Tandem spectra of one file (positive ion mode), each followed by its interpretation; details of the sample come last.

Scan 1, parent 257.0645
239.055 8
222.047 4
221.043 31 C11H9O5+ (loss of 2 H2O)
211.059 10 C10H11O5+ (loss of CH2O2)
194.051 9
193.049 100 C10H9O4+ (loss of CH2O2 + H2O)
181.012 6 C8H5O5+ (loss of C3H8O2)
179.032 27 C9H7O4+ (loss of C2H6O3)
178.025 40 C9H6O4+•
165.053 30 C9H9O3+ (loss of C2H4O4)
162.028 5
161.023 32 C9H5O3+ (loss of C2H8O4)
153.054 8 C8H9O3+
152.043 3
151.037 28 C8H7O3+
150.029 5
149.058 9 C9H9O2+
147.042 4
137.059 6 C8H9O2+
137.022 8 C7H5O3+
133.028 9 C8H5O2+
125.058 13 C7H9O2+
123.043 15
121.064 4 C8H9O+
111.042 9 C6H7O2+
109.028 6 C6H5O2+
105.032 4
97.063 4 C6H9O+
-> C11H13O7+; most likely C11H12O7 as [M+H]+. No structure assigned. Elutes at 1.1 min.

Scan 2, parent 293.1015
293.103 2
259.089 2
249.076 6
247.097 2
237.112 6
235.133 2
208.068 8
207.063 56 C11H11O4+ (loss of C4H6O2)
205.051 3
192.039 10
191.072 2
191.033 23 C10H7O4+
189.052 18 C11H9O3+
179.068 4 C10H11O3+
178.056 10
177.053 100 C10H9O3+
163.073 3
163.037 2
161.059 2
159.119 3
159.055 3
150.062 2
149.057 19
148.050 2
137.058 5 C8H9O2+
135.043 8 C8H7O2+
131.048 3
123.077 2
-> C15H17O6+; most likely C15H16O6 as [M+H]+. No structure assigned. Class: Isocoumarins and derivatives. Elutes at 2.8 min.
Chance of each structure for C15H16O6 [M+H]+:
- COc1cc(O)c2c(=O)oc(CC(=O)CC(C)O)cc2c1 (in silico) 7%
- Peneciraistin D, Cc1c(O)cc2cc(CC(=O)CC(C)O)oc(=O)c2c1O 6%
- other 87%

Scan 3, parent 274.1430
256.132 8
213.092 2
183.082 3
182.068 3
173.019 3
167.105 2
156.063 5
153.067 2
151.076 3
149.097 3
148.082 9
147.079 100 C10H11O+
139.109 2
138.051 4
133.063 2
132.057 14 C9H8O+•
129.071 3
123.080 3
121.099 6 C9H13+
120.091 3
119.084 18 C9H11+
117.069 5 C9H9+
111.079 4
111.043 2
110.058 19
107.047 19
98.975 3
91.053 14 C7H7+
-> Ion formula C16H20NO3+; adduct and structure open. Elutes at 2.9 min.

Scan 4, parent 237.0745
237.075 5 C12H13O5+ (precursor)
222.050 13 C11H10O5+•
208.032 9
207.027 100 C10H7O5+ (loss of C2H6)
180.036 3
179.032 42 C9H7O4+ (loss of C3H6O)
-> C12H13O5+; most likely C12H12O5 as [M+H]+. No structure assigned. Class: Coumarins and derivatives. Elutes at 3.1 min.
Chance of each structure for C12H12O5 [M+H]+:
- 5,7,8-Trimethoxycoumarin, COc1cc(OC)c2ccc(=O)oc2c1OC 25%
- 5,6,7-Trimethoxycoumarin, COc1cc2oc(=O)ccc2c(OC)c1OC 14%
- 5,6,7-trimethoxyisochromen-1-one, COc1cc2c(=O)occc2c(OC)c1OC 3%
- other 58%

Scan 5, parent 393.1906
393.191 17 C21H29O7+ (precursor)
375.181 29
357.169 42
339.158 20
255.137 30
253.122 17
237.127 39
219.137 31
213.126 27 C15H17O+
209.131 50 C16H17+
201.126 100 C14H17O+
191.143 16
189.127 15
186.103 33 C13H14O+•
185.131 37 C14H17+
183.116 15
173.131 89 C13H17+
171.116 29 C13H15+
159.115 67 C12H15+
157.100 22 C12H13+
157.049 36
139.038 73 C7H7O3+
133.100 19 C10H13+
131.084 21 C10H11+
120.079 17
109.064 20 C7H9O+
93.032 24
85.027 18 C4H5O2+
-> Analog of 8-hydroxy-2,7,7,11,15-pentamethyl-5,12,16-trioxapentacyclo[9.8.0.0,.0,.0,]nonadec-13(18)-ene-3,17-dione (CC1CC2=C(CC3C(C)(CCC4(O)C(C)(C)C5OC5C(=O)C34C)O2)C(=O)O1); mass difference +15.9949, +O. Likely C21H28O7, observed as [M+H]+. Most simply an extra oxygen (hydroxylated or oxidized form), position undetermined. The link is tentative. Elutes at 3.2 min.

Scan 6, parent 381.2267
363.218 10
345.202 9 C21H29O4+ (loss of 2 H2O)
327.196 51
309.184 30
285.147 9
257.153 17
241.159 12
217.157 11 C15H21O+
213.161 15 C16H21+
211.146 11
205.157 33 C14H21O+
199.147 32 C15H19+
189.163 30 C14H21+
188.150 17
187.147 100 C14H19+
177.163 15 C13H21+
173.129 9
171.117 9
161.131 17 C12H17+
159.116 13 C12H15+
157.101 9 C12H13+
145.100 41 C11H13+
141.053 34 C7H9O3+
133.099 13 C10H13+
123.043 32
121.101 9 C9H13+
119.084 14 C9H11+
99.006 11 C4H3O3+
-> C21H33O6+; most likely C21H32O6 as [M+H]+. No structure assigned. Elutes at 3.2 min.
Chance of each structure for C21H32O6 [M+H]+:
- CC1CC(=O)C2=C(O1)OC1(C)CCC3(O)C(C)(C)C(O)CC(O)C3(C)C1C2 22%
- CC1CC(=O)C2=C(O1)OC1(C)C(O)CC3C(C)(C)C(O)CC(O)C3(C)C1C2 (in silico) 6%
- other 72%

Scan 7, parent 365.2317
329.209 19 C21H29O3+ (loss of 2 H2O)
311.199 10
259.166 8 C17H23O2+
243.173 9
213.165 11
207.172 8 C14H23O+
201.162 9 C15H21+
190.166 12
189.162 100 C14H21+
183.100 9 C10H15O3+
165.055 11
161.130 8 C12H17+
161.058 8 C10H9O2+
159.115 8 C12H15+
155.069 8 C8H11O3+
147.116 10 C11H15+
141.054 28
139.035 8
135.115 32 C10H15+
133.098 24
131.084 11 C10H11+
123.043 29
121.101 8 C9H13+
120.086 8
119.085 26 C9H11+
107.084 11 C8H11+
99.008 11
93.068 9 C7H9+
-> C21H33O5+; most likely C21H32O5 as [M+H]+. No structure assigned. Class: Naphthopyrans. Elutes at 3.2 min.
Chance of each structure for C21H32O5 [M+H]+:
- Talarolutin B, CC1CC(=O)C2=C(O1)OC1(C)CCC3C(C)(C)C(O)CC(O)C3(C)C1C2 21%
- CC1CC(=O)C2=C(O1)OC1(C)C(O)CC3C(C)(C)C(O)CCC3(C)C1C2 20%
- other 59%

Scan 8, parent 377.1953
377.196 18 C21H29O6+ (precursor)
359.186 36
341.174 28
331.154 44
317.174 14
263.129 15
257.153 14
239.141 18 C17H19O+
235.094 16 C13H15O4+
215.143 36
204.145 17
203.141 100 C14H19O+
197.132 61
189.126 18 C13H17O+
187.147 15 C14H19+
185.131 97 C14H17+
173.130 20 C13H17+
170.107 39 C13H14+•
161.130 28 C12H17+
161.094 25 C11H13O+
157.100 15 C12H13+
157.049 28 C7H9O4+
147.080 19 C10H11O+
143.082 15
139.038 71 C7H7O3+
133.063 14 C9H9O+
119.084 29 C9H11+
93.032 15 C6H5O+
-> C21H29O6+; most likely C21H28O6 as [M+H]+. No structure assigned. Class: Naphthopyrans. Elutes at 3.3 min.

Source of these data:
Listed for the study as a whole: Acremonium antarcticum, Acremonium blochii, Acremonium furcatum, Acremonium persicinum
Mass spectrometer: impact HD
Preparation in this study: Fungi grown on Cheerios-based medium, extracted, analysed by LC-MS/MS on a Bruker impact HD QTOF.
Method: LC-MS/MS, Bruker impact HD
Medium: Cheerios-based medium
Title: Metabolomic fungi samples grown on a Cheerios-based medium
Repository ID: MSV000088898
